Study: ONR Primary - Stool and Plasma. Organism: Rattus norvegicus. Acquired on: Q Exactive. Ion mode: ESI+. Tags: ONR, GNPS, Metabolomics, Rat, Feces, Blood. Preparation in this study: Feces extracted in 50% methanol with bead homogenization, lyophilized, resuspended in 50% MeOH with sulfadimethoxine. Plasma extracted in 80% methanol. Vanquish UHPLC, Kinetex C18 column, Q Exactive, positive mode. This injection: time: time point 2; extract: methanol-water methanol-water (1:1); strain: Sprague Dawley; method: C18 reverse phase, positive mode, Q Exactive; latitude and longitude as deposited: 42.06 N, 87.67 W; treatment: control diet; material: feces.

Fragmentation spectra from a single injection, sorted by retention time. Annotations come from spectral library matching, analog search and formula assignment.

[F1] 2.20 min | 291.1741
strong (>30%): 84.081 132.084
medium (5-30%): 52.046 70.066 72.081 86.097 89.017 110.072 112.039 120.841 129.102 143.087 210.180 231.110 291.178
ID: C13H27N2O3S+; most likely C13H26N2O3S as [M+H]+. No structure assigned.
Fragment ions: m/z 132.084 C6H14NS+ | m/z 129.102 C6H13N2O+ | m/z 112.039 C5H6NO2+ | m/z 89.017 C2H5N2S+ | m/z 86.097 C5H12N+ | m/z 84.081 C5H10N+ | m/z 72.081 C4H10N+ | m/z 70.066 C4H8N+

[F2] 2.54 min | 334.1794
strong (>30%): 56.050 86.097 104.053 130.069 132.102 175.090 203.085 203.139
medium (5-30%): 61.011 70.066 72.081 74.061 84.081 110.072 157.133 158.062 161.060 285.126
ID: C14H28N3O4S+; most likely C14H27N3O4S as [M+H]+. No structure assigned. Class: Carboxylic acids and derivatives.
Structure candidates for C14H27N3O4S [M+H]+, most likely first: 0.20 Met-Ala-Leu, CSCCC(N)C(=O)NC(C)C(=O)NC(CC(C)C)C(=O)O | 0.03 Met-Ala-Ile, CCC(C)C(NC(=O)C(C)NC(=O)C(N)CCSC)C(=O)O | 0.77 something else
Fragment ions: m/z 203.139 C9H19N2O3+ | m/z 203.085 C8H15N2O2S+ | m/z 175.090 C7H15N2OS+ | m/z 161.060 C10H9O2+ | m/z 157.133 C8H17N2O+ | m/z 132.102 C6H14NO2+ | m/z 130.069 C6H12NS+ | m/z 110.072 C5H8N3+ | m/z 104.053 C4H10NS+ | m/z 86.097 C5H12N+ | m/z 84.081 C5H10N+ | m/z 74.061 C3H8NO+ | m/z 72.081 C4H10N+ | m/z 70.066 C4H8N+ | m/z 61.011 C2H5S+ | m/z 56.050 C3H6N+

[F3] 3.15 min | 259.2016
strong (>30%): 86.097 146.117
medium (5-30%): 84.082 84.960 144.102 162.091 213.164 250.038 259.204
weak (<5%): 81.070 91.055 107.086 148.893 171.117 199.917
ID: C13H27N2O3+; most likely C13H26N2O3 as [M+H]+. No structure assigned.
Structure candidates for C13H26N2O3 [M+H]+, most likely first: 0.10 Leu-leu-ome, COC(=O)C(CC(C)C)NC(=O)C(N)CC(C)C | 0.90 something else
Fragment ions: m/z 259.204 precursor | m/z 146.117 C7H16NO2+ | m/z 144.102 C7H14NO2+ | m/z 107.086 C8H11+ | m/z 86.097 C5H12N+ | m/z 84.082 C5H10N+

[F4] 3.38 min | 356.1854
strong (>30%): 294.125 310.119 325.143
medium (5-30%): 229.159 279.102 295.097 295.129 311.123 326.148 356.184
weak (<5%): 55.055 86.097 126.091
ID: C21H25NO4, seen as [M+H]+. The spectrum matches Glaucine, COc1cc2c(cc1OC)-c1c(OC)c(OC)cc3c1C(C2)N(C)CC3 (MSI level 2). Belongs to Alkaloids and derivatives / Aporphines.
Fragment ions: m/z 356.184 precursor | m/z 325.143 C20H21O4+ | m/z 310.119 C19H18O4+• | m/z 294.125 C19H18O3+• | m/z 279.102 C18H15O3+

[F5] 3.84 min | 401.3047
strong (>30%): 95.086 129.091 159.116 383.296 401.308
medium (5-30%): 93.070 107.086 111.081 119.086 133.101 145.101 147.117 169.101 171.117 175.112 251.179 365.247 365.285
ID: Level 3: related to the [M+H-2H2O]+ ion of Muricholic acid, CC(CCC(=O)O)C1CCC2C3C(O)C(O)C4CC(O)CCC4(C)C3CCC12C, with +C2H4 (+28.0313 Da). (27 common, 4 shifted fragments) That gives C26H41O3+. The link is tentative.
Fragment ions: m/z 401.308 precursor | m/z 383.296 C26H39O2+ | m/z 365.285 C26H37O+ | m/z 175.112 C12H15O+ | m/z 159.116 C12H15+ | m/z 147.117 C11H15+ | m/z 145.101 C11H13+ | m/z 133.101 C10H13+ | m/z 129.091 C7H13O2+ | m/z 119.086 C9H11+ | m/z 107.086 C8H11+ | m/z 95.086 C7H11+ | m/z 93.070 C7H9+

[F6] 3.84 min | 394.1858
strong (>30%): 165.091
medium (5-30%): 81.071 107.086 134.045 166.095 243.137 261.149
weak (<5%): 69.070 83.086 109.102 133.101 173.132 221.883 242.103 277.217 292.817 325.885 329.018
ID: The ion is C20H28NO7+. Class: Carboxylic acids and derivatives.
Fragment ions: m/z 261.149 C16H21O3+ | m/z 165.091 C10H13O2+ | m/z 134.045 C4H8NO4+ | m/z 107.086 C8H11+ | m/z 81.071 C6H9+

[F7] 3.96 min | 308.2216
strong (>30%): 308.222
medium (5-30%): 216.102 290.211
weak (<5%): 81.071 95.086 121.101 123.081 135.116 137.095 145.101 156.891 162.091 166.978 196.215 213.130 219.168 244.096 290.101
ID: The ion is C18H30NO3+.
Fragment ions: m/z 308.222 precursor | m/z 290.211 C18H28NO2+ | m/z 162.091 C10H12NO+ | m/z 145.101 C11H13+ | m/z 135.116 C10H15+ | m/z 123.081 C8H11O+ | m/z 121.101 C9H13+ | m/z 95.086 C7H11+ | m/z 81.071 C6H9+

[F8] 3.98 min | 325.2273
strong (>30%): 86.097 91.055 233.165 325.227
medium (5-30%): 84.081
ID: Putatively Denatonium (C21H29N2O, [M]+): CC[N+](CC)(CC(=O)Nc1c(C)cccc1C)Cc1ccccc1.
Fragment ions: m/z 325.227 precursor | m/z 233.165 C14H21N2O+ | m/z 91.055 C7H7+ benzyl/tropylium | m/z 86.097 C5H12N+ | m/z 84.081 C5H10N+

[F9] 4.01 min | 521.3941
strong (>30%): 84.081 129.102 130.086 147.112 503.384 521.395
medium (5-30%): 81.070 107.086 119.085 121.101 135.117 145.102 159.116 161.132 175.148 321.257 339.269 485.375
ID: C30H53N2O5+; most likely C30H52N2O5 as [M+H]+. No structure assigned. Class: Steroids and steroid derivatives.
Fragment ions: m/z 521.395 precursor | m/z 503.384 C30H51N2O4+ | m/z 485.375 C30H49N2O3+ | m/z 175.148 C13H19+ | m/z 161.132 C12H17+ | m/z 147.112 C6H15N2O2+ | m/z 145.102 C11H13+ | m/z 135.117 C10H15+ | m/z 130.086 C6H12NO2+ | m/z 129.102 C6H13N2O+ | m/z 121.101 C9H13+ | m/z 119.085 C9H11+ | m/z 107.086 C8H11+ | m/z 84.081 C5H10N+ | m/z 81.070 C6H9+

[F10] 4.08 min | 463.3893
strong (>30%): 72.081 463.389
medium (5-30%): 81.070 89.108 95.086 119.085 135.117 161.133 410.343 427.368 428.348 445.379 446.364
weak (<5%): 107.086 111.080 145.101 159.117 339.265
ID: C28H51N2O3+; most likely C28H50N2O3 as [M+H]+. No structure assigned. Class: Steroids and steroid derivatives.
Structure candidates for C28H50N2O3 [M+H]+, most likely first: 0.18 CC(CCC(=O)NCCCCN)C1CCC2C3CC(O)C4CC(O)CCC4(C)C3CCC12C (in silico) | 0.06 CCC1C(O)C2C3CCC(C(C)CCC(=O)NCCN)C3(C)CCC2C2(C)CCC(O)CC12 | 0.76 something else
Fragment ions: m/z 463.389 precursor | m/z 446.364 C28H48NO3+ | m/z 445.379 C28H49N2O2+ | m/z 427.368 C28H47N2O+ | m/z 410.343 C28H44NO+ | m/z 339.265 C19H35N2O3+ | m/z 161.133 C12H17+ | m/z 159.117 C12H15+ | m/z 145.101 C11H13+ | m/z 135.117 C10H15+ | m/z 119.085 C9H11+ | m/z 111.080 C7H11O+ | m/z 107.086 C8H11+ | m/z 95.086 C7H11+ | m/z 89.108 C4H13N2+ | m/z 81.070 C6H9+ | m/z 72.081 C4H10N+

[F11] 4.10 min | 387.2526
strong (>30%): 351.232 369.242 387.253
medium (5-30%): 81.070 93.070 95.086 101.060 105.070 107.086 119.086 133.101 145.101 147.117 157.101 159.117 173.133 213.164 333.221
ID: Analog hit: cholic acid | CC(CCC(=O)O)C1CCC2C3C(O)CC4CC(O)CCC4(C)C3CC(O)C12C | [M+H-H2O]+ | delta -4.0313 | -H4. 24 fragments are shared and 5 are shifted. That gives C24H35O4+. The link is tentative.
Fragment ions: m/z 387.253 precursor | m/z 369.242 C24H33O3+ | m/z 351.232 C24H31O2+ | m/z 333.221 C24H29O+ | m/z 213.164 C16H21+ | m/z 173.133 C13H17+ | m/z 159.117 C12H15+ | m/z 157.101 C12H13+ | m/z 147.117 C11H15+ | m/z 145.101 C11H13+ | m/z 133.101 C10H13+ | m/z 119.086 C9H11+ | m/z 107.086 C8H11+ | m/z 105.070 C8H9+ | m/z 101.060 C5H9O2+ | m/z 95.086 C7H11+ | m/z 93.070 C7H9+ | m/z 81.070 C6H9+

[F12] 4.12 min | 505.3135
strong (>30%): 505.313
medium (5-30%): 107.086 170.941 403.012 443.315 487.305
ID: The ion is C27H46NaO7+.
Fragment ions: m/z 505.313 precursor | m/z 487.305 C27H44NaO6+ | m/z 443.315 C26H44NaO4+ | m/z 107.086 C8H11+

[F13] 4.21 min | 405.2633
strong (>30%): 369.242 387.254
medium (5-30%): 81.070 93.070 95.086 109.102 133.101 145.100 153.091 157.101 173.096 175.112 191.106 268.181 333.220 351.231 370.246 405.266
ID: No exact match. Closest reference: 3alpha,6beta,7beta,12alpha-Tetrahydroxy-5beta-cholan-24-oic Acid, CC(CCC(=O)O)C1CCC2C3C(O)C(O)C4CC(O)CCC4(C)C3CC(O)C12C ([M+H-2H2O]+ 389.2686), shifted by +15.9949 (+O). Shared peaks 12, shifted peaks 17. Ion formula C24H37O5+. The scaffold is a hypothesis.
Fragment ions: m/z 405.266 precursor | m/z 387.254 C24H35O4+ | m/z 369.242 C24H33O3+ | m/z 351.231 C24H31O2+ | m/z 191.106 C12H15O2+ | m/z 175.112 C12H15O+ | m/z 173.096 C12H13O+ | m/z 157.101 C12H13+ | m/z 145.100 C11H13+ | m/z 133.101 C10H13+ | m/z 95.086 C7H11+

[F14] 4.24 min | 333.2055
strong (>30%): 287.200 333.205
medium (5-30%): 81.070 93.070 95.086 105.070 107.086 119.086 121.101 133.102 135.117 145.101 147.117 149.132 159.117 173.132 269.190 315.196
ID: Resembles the [M+H-2H2O]+ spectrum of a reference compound (CC1CCC2(CO)C(C(=O)O)=CCCC2C1(C)CCC(CO)CCO, m/z 319.2268); the precursor differs by +O -H2. (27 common, 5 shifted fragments) Ion formula C20H29O4+. The formula is firmer than the structure.
Fragment ions: m/z 333.205 precursor | m/z 315.196 C20H27O3+ | m/z 287.200 C19H27O2+ | m/z 269.190 C19H25O+ | m/z 173.132 C13H17+ | m/z 159.117 C12H15+ | m/z 149.132 C11H17+ | m/z 147.117 C11H15+ | m/z 145.101 C11H13+ | m/z 135.117 C10H15+ | m/z 133.102 C10H13+ | m/z 121.101 C9H13+ | m/z 119.086 C9H11+ | m/z 107.086 C8H11+ | m/z 105.070 C8H9+ | m/z 95.086 C7H11+ | m/z 93.070 C7H9+ | m/z 81.070 C6H9+

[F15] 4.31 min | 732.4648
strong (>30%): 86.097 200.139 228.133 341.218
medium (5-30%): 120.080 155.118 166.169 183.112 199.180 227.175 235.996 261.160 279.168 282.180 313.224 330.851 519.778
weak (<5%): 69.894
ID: C37H62N7O8+; most likely C37H61N7O8 as [M+H]+. No structure assigned.
Fragment ions: m/z 313.224 C15H29N4O3+ | m/z 261.160 C15H21N2O2+ | m/z 228.133 C8H16N6O2+• | m/z 227.175 C12H23N2O2+ | m/z 200.139 C9H18N3O2+ | m/z 199.180 C11H23N2O+ | m/z 183.112 C9H15N2O2+ | m/z 155.118 C8H15N2O+ | m/z 120.080 C8H10N+ | m/z 86.097 C5H12N+

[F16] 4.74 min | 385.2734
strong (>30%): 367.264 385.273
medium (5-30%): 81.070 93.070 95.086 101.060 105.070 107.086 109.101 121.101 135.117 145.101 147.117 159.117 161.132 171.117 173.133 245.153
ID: The ion is C25H37O3+. Class: Steroids and steroid derivatives.
Fragment ions: m/z 385.273 precursor | m/z 367.264 C25H35O2+ | m/z 245.153 C16H21O2+ | m/z 173.133 C13H17+ | m/z 171.117 C13H15+ | m/z 161.132 C12H17+ | m/z 159.117 C12H15+ | m/z 147.117 C11H15+ | m/z 145.101 C11H13+ | m/z 135.117 C10H15+ | m/z 121.101 C9H13+ | m/z 109.101 C8H13+ | m/z 107.086 C8H11+ | m/z 105.070 C8H9+ | m/z 101.060 C5H9O2+ | m/z 95.086 C7H11+ | m/z 93.070 C7H9+ | m/z 81.070 C6H9+

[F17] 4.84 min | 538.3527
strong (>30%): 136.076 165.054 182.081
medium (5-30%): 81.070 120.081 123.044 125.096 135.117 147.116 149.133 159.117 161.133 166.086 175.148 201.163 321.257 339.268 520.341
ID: The ion is C33H48NO5+.
Fragment ions: m/z 520.341 C33H46NO4+ | m/z 339.268 C24H35O+ | m/z 321.257 C24H33+ | m/z 201.163 C15H21+ | m/z 182.081 C9H12NO3+ | m/z 175.148 C13H19+ | m/z 166.086 C9H12NO2+ | m/z 165.054 C9H9O3+ | m/z 161.133 C12H17+ | m/z 159.117 C12H15+ | m/z 149.133 C11H17+ | m/z 147.116 C11H15+ | m/z 136.076 C8H10NO+ | m/z 135.117 C10H15+ | m/z 125.096 C8H13O+ | m/z 123.044 C7H7O2+ | m/z 120.081 C8H10N+ | m/z 81.070 C6H9+

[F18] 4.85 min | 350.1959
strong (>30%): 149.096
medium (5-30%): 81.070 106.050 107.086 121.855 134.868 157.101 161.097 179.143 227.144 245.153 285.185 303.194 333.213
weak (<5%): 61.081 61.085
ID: The ion is C19H28NO5+.
Fragment ions: m/z 245.153 C16H21O2+ | m/z 227.144 C16H19O+ | m/z 179.143 C12H19O+ | m/z 161.097 C11H13O+ | m/z 157.101 C12H13+ | m/z 149.096 C10H13O+ | m/z 107.086 C8H11+ | m/z 106.050 C3H8NO3+ | m/z 81.070 C6H9+

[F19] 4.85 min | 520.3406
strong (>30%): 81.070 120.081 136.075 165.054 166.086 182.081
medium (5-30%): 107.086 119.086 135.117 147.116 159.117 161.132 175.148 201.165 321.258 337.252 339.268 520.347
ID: Best ion formula, uncertain: C33H46NO4+.
Fragment ions: m/z 520.347 precursor | m/z 339.268 C24H35O+ | m/z 337.252 C24H33O+ | m/z 321.258 C24H33+ | m/z 201.165 C15H21+ | m/z 182.081 C9H12NO3+ | m/z 175.148 C13H19+ | m/z 166.086 C9H12NO2+ | m/z 165.054 C9H9O3+ | m/z 161.132 C12H17+ | m/z 159.117 C12H15+ | m/z 147.116 C11H15+ | m/z 136.075 C8H10NO+ | m/z 135.117 C10H15+ | m/z 120.081 C8H10N+ | m/z 119.086 C9H11+ | m/z 107.086 C8H11+ | m/z 81.070 C6H9+

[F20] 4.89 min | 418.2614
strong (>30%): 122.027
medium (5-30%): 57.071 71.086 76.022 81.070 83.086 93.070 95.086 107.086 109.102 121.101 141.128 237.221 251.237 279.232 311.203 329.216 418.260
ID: C21H40NO5S+; most likely C21H39NO5S as [M+H]+. No structure assigned.
Fragment ions: m/z 418.260 precursor | m/z 329.216 C21H31NS+• | m/z 311.203 C18H31O2S+ | m/z 279.232 C18H31O2+ | m/z 251.237 C17H31O+ | m/z 237.221 C16H29O+ | m/z 141.128 C9H17O+ | m/z 122.027 C3H8NO2S+ | m/z 121.101 C9H13+ | m/z 109.102 C8H13+ | m/z 107.086 C8H11+ | m/z 95.086 C7H11+ | m/z 93.070 C7H9+ | m/z 83.086 C6H11+ | m/z 81.070 C6H9+ | m/z 76.022 C2H6NS+ | m/z 71.086 C5H11+ | m/z 57.071 C4H9+

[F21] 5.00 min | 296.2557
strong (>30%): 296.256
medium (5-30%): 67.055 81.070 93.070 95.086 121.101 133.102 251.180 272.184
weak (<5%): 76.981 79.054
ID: The ion is C16H35NNaO2+. This ion alone may not settle the call.
Fragment ions: m/z 296.256 precursor | m/z 121.101 C9H13+ | m/z 95.086 C7H11+ | m/z 93.070 C7H9+ | m/z 81.070 C6H9+ | m/z 79.054 C6H7+ | m/z 67.055 C5H7+

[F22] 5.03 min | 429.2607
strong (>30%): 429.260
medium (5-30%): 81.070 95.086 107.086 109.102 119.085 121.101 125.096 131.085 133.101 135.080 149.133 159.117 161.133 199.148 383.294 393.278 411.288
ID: C24H38NaO5+; most likely C24H38O5 as [M+Na]+. No structure assigned. Class: Steroids and steroid derivatives.
Structure candidates for C24H38O5 [M+Na]+, most likely first: 0.11 3alpha,9alpha-Dihydroxy-11-oxo-5beta-cholan-24-oic Acid, CC(CCC(=O)O)C1CCC2C3CCC4CC(O)CCC4(C)C3(O)C(=O)CC12C | 0.11 3alpha,6beta,7beta-Trihydroxy-5beta-chol-22-en-24-oic Acid, CC(C=CC(=O)O)C1CCC2C3C(O)C(O)C4CC(O)CCC4(C)C3CCC12C | 0.03 3alpha,12beta-Dihydroxy-11-oxo-5beta-cholan-24-oic Acid, CC(CCC(=O)O)C1CCC2C3CCC4CC(O)CCC4(C)C3C(=O)C(O)C12C | 0.75 something else
Fragment ions: m/z 429.260 precursor | m/z 199.148 C15H19+ | m/z 161.133 C12H17+ | m/z 159.117 C12H15+ | m/z 149.133 C11H17+ | m/z 135.080 C9H11O+ | m/z 133.101 C10H13+ | m/z 131.085 C10H11+ | m/z 125.096 C8H13O+ | m/z 121.101 C9H13+ | m/z 119.085 C9H11+ | m/z 109.102 C8H13+ | m/z 107.086 C8H11+ | m/z 95.086 C7H11+ | m/z 81.070 C6H9+

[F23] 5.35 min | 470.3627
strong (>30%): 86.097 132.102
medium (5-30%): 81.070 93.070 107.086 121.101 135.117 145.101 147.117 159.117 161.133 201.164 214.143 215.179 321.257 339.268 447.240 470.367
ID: The ion is C30H48NO3+.
Fragment ions: m/z 470.367 precursor | m/z 339.268 C24H35O+ | m/z 321.257 C24H33+ | m/z 215.179 C16H23+ | m/z 214.143 C11H20NO3+ | m/z 201.164 C15H21+ | m/z 161.133 C12H17+ | m/z 159.117 C12H15+ | m/z 147.117 C11H15+ | m/z 145.101 C11H13+ | m/z 135.117 C10H15+ | m/z 132.102 C6H14NO2+ | m/z 121.101 C9H13+ | m/z 107.086 C8H11+ | m/z 93.070 C7H9+ | m/z 86.097 C5H12N+ | m/z 81.070 C6H9+

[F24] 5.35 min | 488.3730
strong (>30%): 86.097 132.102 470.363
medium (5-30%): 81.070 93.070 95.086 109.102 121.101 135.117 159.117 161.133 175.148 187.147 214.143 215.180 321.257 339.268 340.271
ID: The ion is C30H50NO4+. Class: Steroids and steroid derivatives.
Fragment ions: m/z 470.363 C30H48NO3+ | m/z 339.268 C24H35O+ | m/z 215.180 C16H23+ | m/z 175.148 C13H19+ | m/z 161.133 C12H17+ | m/z 159.117 C12H15+ | m/z 135.117 C10H15+ | m/z 132.102 C6H14NO2+ | m/z 121.101 C9H13+ | m/z 109.102 C8H13+ | m/z 95.086 C7H11+ | m/z 93.070 C7H9+ | m/z 86.097 C5H12N+ | m/z 81.070 C6H9+

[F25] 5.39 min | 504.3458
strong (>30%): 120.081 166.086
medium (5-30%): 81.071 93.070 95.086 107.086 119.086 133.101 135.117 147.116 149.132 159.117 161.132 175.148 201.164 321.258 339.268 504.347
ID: The ion is C33H46NO3+. Class: Steroids and steroid derivatives.
Fragment ions: m/z 504.347 precursor | m/z 339.268 C24H35O+ | m/z 321.258 C24H33+ | m/z 201.164 C15H21+ | m/z 175.148 C13H19+ | m/z 166.086 C9H12NO2+ | m/z 161.132 C12H17+ | m/z 159.117 C12H15+ | m/z 149.132 C11H17+ | m/z 147.116 C11H15+ | m/z 135.117 C10H15+ | m/z 133.101 C10H13+ | m/z 120.081 C8H10N+ | m/z 119.086 C9H11+ | m/z 107.086 C8H11+ | m/z 95.086 C7H11+ | m/z 93.070 C7H9+ | m/z 81.071 C6H9+

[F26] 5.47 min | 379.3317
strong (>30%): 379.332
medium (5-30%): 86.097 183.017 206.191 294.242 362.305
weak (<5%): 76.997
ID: The ion is C23H43N2O2+.
Structure candidates for C23H39NO2 [M+NH4]+, most likely first: 0.25 C=C1CCCC2(C)CC3OC(=O)C(CNC(C)CCCC(C)C)C3CC12 | 0.75 something else
Fragment ions: m/z 379.332 precursor | m/z 362.305 C23H40NO2+ | m/z 294.242 C18H32NO2+ | m/z 206.191 C14H24N+ | m/z 86.097 C5H12N+

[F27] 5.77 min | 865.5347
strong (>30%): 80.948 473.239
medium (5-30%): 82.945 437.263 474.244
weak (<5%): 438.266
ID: Unassigned.

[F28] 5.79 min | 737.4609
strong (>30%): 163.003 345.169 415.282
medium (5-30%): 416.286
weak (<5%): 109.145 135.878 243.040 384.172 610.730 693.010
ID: Unassigned.

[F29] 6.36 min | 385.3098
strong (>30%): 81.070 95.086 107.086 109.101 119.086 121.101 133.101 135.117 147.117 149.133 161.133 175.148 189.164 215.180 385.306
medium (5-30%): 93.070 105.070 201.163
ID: Unassigned.
